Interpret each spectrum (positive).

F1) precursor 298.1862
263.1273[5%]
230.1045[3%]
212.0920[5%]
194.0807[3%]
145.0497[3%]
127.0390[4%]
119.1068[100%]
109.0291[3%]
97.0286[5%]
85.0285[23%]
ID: Ion C12H28NO7+, likely [M+NH4]+ of C12H24O7; structure open. Retention time: 1.9 min.
Assigned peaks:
  85.0285 = C4H5O2+
  97.0286 = C5H5O2+
  119.1068 = C6H15O2+ loss of C6H13NO5
  127.0390 = C6H7O3+ loss of C6H21NO4

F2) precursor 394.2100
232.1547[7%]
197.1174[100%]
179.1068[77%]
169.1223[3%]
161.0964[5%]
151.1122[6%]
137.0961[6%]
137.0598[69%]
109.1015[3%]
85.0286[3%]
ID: Ion C17H32NO9+, likely [M+NH4]+ of C17H28O9; structure open. Retention time: 2.0 min.
Assigned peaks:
  137.0598 = C8H9O2+
  137.0961 = C9H13O+
  151.1122 = C10H15O+
  161.0964 = C11H13O+
  179.1068 = C11H15O2+
  197.1174 = C11H17O3+ loss of C6H15NO6
  232.1547 = C11H22NO4+ loss of C6H10O5

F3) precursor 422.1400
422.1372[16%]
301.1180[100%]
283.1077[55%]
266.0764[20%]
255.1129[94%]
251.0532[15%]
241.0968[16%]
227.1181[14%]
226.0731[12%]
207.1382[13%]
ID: Ion formula C19H24N3O6S+; adduct and structure open. Retention time: 2.0 min.
Assigned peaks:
  207.1382 = C13H19O2+
  226.0731 = C13H10N2O2+•
  227.1181 = C14H15N2O+ loss of C5H9NO5S
  241.0968 = C14H13N2O2+ loss of C5H11NO4S
  251.0532 = C16H11OS+ loss of C3H13N3O5
  255.1129 = C15H15N2O2+ loss of C4H9NO4S
  283.1077 = C16H15N2O3+ loss of C3H9NO3S
  301.1180 = C16H17N2O4+ loss of C3H7NO2S
  422.1372 = precursor

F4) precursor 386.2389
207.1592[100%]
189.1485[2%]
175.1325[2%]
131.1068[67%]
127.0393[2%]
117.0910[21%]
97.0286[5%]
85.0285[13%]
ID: Ion C16H36NO9+, likely [M+NH4]+ of C16H32O9; structure open. Retention time: 2.1 min.
Assigned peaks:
  85.0285 = C4H5O2+
  97.0286 = C5H5O2+
  117.0910 = C6H13O2+
  131.1068 = C7H15O2+
  207.1592 = C10H23O4+ loss of C6H13NO5

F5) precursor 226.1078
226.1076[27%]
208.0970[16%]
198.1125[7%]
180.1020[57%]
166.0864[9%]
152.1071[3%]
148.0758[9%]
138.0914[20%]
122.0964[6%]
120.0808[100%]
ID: Ion C11H16NO4+, likely [M+H]+ of C11H15NO4; structure open. Retention time: 2.1 min.
Assigned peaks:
  120.0808 = C8H10N+ loss of C3H6O4
  122.0964 = C8H12N+ loss of C3H4O4
  138.0914 = C8H12NO+ loss of C3H4O3
  148.0758 = C9H10NO+ loss of C2H6O3
  166.0864 = C9H12NO2+ loss of C2H4O2
  180.1020 = C10H14NO2+ loss of CH2O2
  198.1125 = C10H16NO3+ loss of CO
  208.0970 = C11H14NO3+ loss of H2O
  226.1076 = precursor

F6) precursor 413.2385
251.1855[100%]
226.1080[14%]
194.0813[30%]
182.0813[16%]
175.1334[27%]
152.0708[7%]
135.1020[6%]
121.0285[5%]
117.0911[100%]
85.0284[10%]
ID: Ion C18H37O10+, likely [M+H]+ of C18H36O10; structure open. Class: Organooxygen compounds. Retention time: 2.1 min.
Assigned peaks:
  85.0284 = C4H5O2+
  117.0911 = C6H13O2+
  121.0285 = C7H5O2+
  135.1020 = C6H15O3+
  175.1334 = C9H19O3+
  251.1855 = C12H27O5+ loss of C6H10O5

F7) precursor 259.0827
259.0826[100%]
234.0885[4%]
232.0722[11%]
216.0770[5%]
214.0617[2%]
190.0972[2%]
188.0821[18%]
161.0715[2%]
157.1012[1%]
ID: Ion C12H11N4O3+, likely [M+H]+ of C12H10N4O3; structure open. Retention time: 2.2 min.
Assigned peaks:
  161.0715 = C9H9N2O+ loss of C3H2N2O2
  188.0821 = C10H10N3O+ loss of C2HNO2
  214.0617 = C11H8N3O2+ loss of CH3NO
  216.0770 = C11H10N3O2+ loss of HNCO
  232.0722 = C11H10N3O3+ loss of HCN
  259.0826 = precursor
Chance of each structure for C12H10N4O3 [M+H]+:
  8-methoxy-7-methyl-1H-benzo[g]pteridine-2,4-dione, COc1cc2nc3[nH]c(=O)[nH]c(=O)c3nc2cc1C 9%
  11-hydroxylumichrome, Cc1cc2nc3[nH]c(=O)[nH]c(=O)c3nc2cc1CO 7%
  other 84%

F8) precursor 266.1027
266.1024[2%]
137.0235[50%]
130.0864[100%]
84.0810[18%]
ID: Ion C13H16NO5+, likely [M+H]+ of C13H15NO5; structure open. Retention time: 2.3 min.
Assigned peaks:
  84.0810 = C5H10N+ loss of C8H6O5
  130.0864 = C6H12NO2+ loss of C7H4O3
  137.0235 = C7H5O3+ loss of C6H11NO2
  266.1024 = precursor
Chance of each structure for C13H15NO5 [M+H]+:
  1-(2,4-dihydroxybenzoyl)piperidine-2-carboxylic acid, O=C(O)C1CCCCN1C(=O)c1ccc(O)cc1O 16%
  1-(2,5-dihydroxybenzoyl)piperidine-2-carboxylic acid, O=C(O)C1CCCCN1C(=O)c1cc(O)ccc1O 4%
  CC1(C(=O)O)CCCN1C(=O)c1ccc(O)cc1O 4%
  1-(2,3-dihydroxybenzoyl)piperidine-2-carboxylic acid, O=C(O)C1CCCCN1C(=O)c1cccc(O)c1O 4%
  other 72%

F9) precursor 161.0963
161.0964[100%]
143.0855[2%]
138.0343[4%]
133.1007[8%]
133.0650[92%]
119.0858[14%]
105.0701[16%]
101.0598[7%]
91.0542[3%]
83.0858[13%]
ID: Ion formula C11H13O+; adduct and structure open. Retention time: 2.3 min.
Assigned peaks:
  105.0701 = C8H9+ loss of C3H4O
  119.0858 = C9H11+ loss of C2H2O
  133.0650 = C9H9O+ loss of C2H4
  133.1007 = C10H13+ loss of CO
  161.0964 = precursor

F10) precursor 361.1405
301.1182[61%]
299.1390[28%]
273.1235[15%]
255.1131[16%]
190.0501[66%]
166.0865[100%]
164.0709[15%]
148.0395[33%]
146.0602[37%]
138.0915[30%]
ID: Ion C18H21N2O6+, likely [M+H]+ of C18H20N2O6; structure open. Retention time: 2.4 min.
Assigned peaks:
  138.0915 = C8H12NO+
  146.0602 = C9H8NO+
  148.0395 = C8H6NO2+
  164.0709 = C9H10NO2+ loss of C9H11NO4
  166.0865 = C9H12NO2+ loss of C9H9NO4
  190.0501 = C10H8NO3+ loss of C8H13NO3
  255.1131 = C15H15N2O2+ loss of C3H6O4
  273.1235 = C15H17N2O3+ loss of C3H4O3
  299.1390 = C17H19N2O3+ loss of CH2O3
  301.1182 = C16H17N2O4+ loss of C2H4O2

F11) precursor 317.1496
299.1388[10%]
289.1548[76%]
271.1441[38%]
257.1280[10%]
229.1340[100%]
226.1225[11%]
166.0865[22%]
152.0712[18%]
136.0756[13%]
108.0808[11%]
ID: Ion formula C17H21N2O4+; adduct and structure open. Retention time: 2.4 min.
Assigned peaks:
  108.0808 = C7H10N+
  136.0756 = C8H10NO+ loss of C9H11NO3
  152.0712 = C8H10NO2+ loss of C9H11NO2
  166.0865 = C9H12NO2+ loss of C8H9NO2
  226.1225 = C15H16NO+ loss of C2H5NO3
  229.1340 = C14H17N2O+ loss of C3H4O3
  257.1280 = C15H17N2O2+ loss of C2H4O2
  271.1441 = C16H19N2O2+ loss of CH2O2
  289.1548 = C16H21N2O3+ loss of CO
  299.1388 = C17H19N2O3+ loss of H2O

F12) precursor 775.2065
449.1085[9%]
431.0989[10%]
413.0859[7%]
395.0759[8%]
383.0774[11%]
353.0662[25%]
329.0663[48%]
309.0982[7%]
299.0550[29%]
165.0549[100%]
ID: Ion C36H39O19+, likely [M+H]+ of C36H38O19; structure open. Class: Flavonoids. Retention time: 2.4 min.
Assigned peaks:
  165.0549 = C9H9O3+
  299.0550 = C16H11O6+
  309.0982 = C15H17O7+
  329.0663 = C17H13O7+
  353.0662 = C19H13O7+
  383.0774 = C20H15O8+
  395.0759 = C21H15O8+
  413.0859 = C21H17O9+
  431.0989 = C21H19O10+
  449.1085 = C21H21O11+

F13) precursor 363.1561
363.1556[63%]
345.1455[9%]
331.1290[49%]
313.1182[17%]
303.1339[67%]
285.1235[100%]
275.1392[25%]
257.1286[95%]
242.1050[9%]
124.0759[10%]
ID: Ion C18H23N2O6+, likely [M+H]+ of C18H22N2O6; structure open. Retention time: 2.4 min.
Assigned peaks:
  124.0759 = C7H10NO+
  257.1286 = C15H17N2O2+ loss of C3H6O4
  275.1392 = C15H19N2O3+ loss of C3H4O3
  285.1235 = C16H17N2O3+ loss of C2H6O3
  303.1339 = C16H19N2O4+ loss of C2H4O2
  313.1182 = C17H17N2O4+ loss of CH6O2
  331.1290 = C17H19N2O5+ loss of CH4O
  345.1455 = C18H21N2O5+ loss of H2O
  363.1556 = precursor

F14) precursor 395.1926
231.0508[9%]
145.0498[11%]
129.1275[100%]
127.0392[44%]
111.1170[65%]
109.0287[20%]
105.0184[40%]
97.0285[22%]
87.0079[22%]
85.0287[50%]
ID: Ion C17H31O10+, likely [M+H]+ of C17H30O10; structure open. Retention time: 2.5 min.
Assigned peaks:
  85.0287 = C4H5O2+
  87.0079 = C3H3O3+
  97.0285 = C5H5O2+
  105.0184 = C3H5O4+
  109.0287 = C6H5O2+
  111.1170 = C8H15+
  127.0392 = C6H7O3+
  129.1275 = C8H17O+
  145.0498 = C6H9O4+

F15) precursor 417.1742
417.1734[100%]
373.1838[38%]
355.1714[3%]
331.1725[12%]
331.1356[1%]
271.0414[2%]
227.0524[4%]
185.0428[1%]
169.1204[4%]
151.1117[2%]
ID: Ion C17H30NaO10+, likely [M+Na]+ of C17H30O10; structure open. Retention time: 2.5 min.
Assigned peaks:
  151.1117 = C10H15O+
  169.1204 = C8H18NaO2+
  227.0524 = C8H12NaO6+ loss of C9H18O4
  331.1725 = C14H28NaO7+ loss of C3H2O3
  373.1838 = C16H30NaO8+ loss of CO2
  417.1734 = precursor

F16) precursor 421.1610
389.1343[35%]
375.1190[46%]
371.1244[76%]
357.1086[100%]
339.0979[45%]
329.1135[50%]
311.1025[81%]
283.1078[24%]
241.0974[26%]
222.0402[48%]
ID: Ion C20H25N2O8+, likely [M+H]+ of C20H24N2O8; structure open. Retention time: 2.5 min.
Assigned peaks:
  222.0402 = C10H8NO5+ loss of C10H17NO3
  241.0974 = C14H13N2O2+ loss of C6H12O6
  283.1078 = C16H15N2O3+ loss of C4H10O5
  311.1025 = C17H15N2O4+ loss of C3H10O4
  329.1135 = C17H17N2O5+ loss of C3H8O3
  339.0979 = C18H15N2O5+ loss of C2H10O3
  357.1086 = C18H17N2O6+ loss of C2H8O2
  371.1244 = C19H19N2O6+ loss of CH6O2
  375.1190 = C18H19N2O7+ loss of C2H6O
  389.1343 = C19H21N2O7+ loss of CH4O

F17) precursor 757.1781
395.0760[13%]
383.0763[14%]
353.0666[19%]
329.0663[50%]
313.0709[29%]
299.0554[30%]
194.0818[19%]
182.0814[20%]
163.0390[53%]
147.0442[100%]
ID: Best formula C22H36N4O25 as [M+H]+; not identified further. Retention time: 2.6 min.
Assigned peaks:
  147.0442 = C9H7O2+
  163.0390 = C9H7O3+
  182.0814 = C9H12NO3+
  194.0818 = C10H12NO3+
  313.0709 = C17H13O6+

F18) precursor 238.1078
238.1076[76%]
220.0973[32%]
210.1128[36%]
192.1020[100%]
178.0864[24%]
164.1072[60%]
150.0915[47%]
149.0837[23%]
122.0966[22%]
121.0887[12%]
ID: Ion C12H16NO4+, likely [M+H]+ of C12H15NO4; structure open. Retention time: 2.6 min.
Assigned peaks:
  121.0887 = C8H11N+•
  122.0966 = C8H12N+ loss of C4H4O4
  149.0837 = C9H11NO+•
  150.0915 = C9H12NO+ loss of C3H4O3
  164.1072 = C10H14NO+ loss of C2H2O3
  178.0864 = C10H12NO2+ loss of C2H4O2
  192.1020 = C11H14NO2+ loss of CH2O2
  210.1128 = C11H16NO3+ loss of CO
  220.0973 = C12H14NO3+ loss of H2O
  238.1076 = precursor

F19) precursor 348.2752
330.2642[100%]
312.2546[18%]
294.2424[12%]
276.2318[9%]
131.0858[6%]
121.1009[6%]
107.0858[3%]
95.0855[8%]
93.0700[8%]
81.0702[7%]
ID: Ion C18H38NO5+, likely [M+H]+ of C18H37NO5; structure open. Retention time: 2.6 min.
Assigned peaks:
  81.0702 = C6H9+
  93.0700 = C7H9+
  95.0855 = C7H11+
  121.1009 = C9H13+
  131.0858 = C10H11+
  276.2318 = C18H30NO+ loss of H8O4
  294.2424 = C18H32NO2+ loss of 3 H2O
  312.2546 = C18H34NO3+ loss of 2 H2O
  330.2642 = C18H36NO4+ loss of H2O

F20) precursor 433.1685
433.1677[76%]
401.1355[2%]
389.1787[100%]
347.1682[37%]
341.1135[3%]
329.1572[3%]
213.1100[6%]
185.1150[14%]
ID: Ion C17H30NaO11+, likely [M+Na]+ of C17H30O11; structure open. Retention time: 2.6 min.
Assigned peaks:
  185.1150 = C8H18NaO3+
  213.1100 = C9H18NaO4+
  347.1682 = C14H28NaO8+ loss of C3H2O3
  389.1787 = C16H30NaO9+ loss of CO2
  433.1677 = precursor

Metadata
Source: Cucumis melo
MS platform: Q Exactive
Material: leaf 6
Treatment: Pseudomonas 3610
Study: bacterized plants
MassIVE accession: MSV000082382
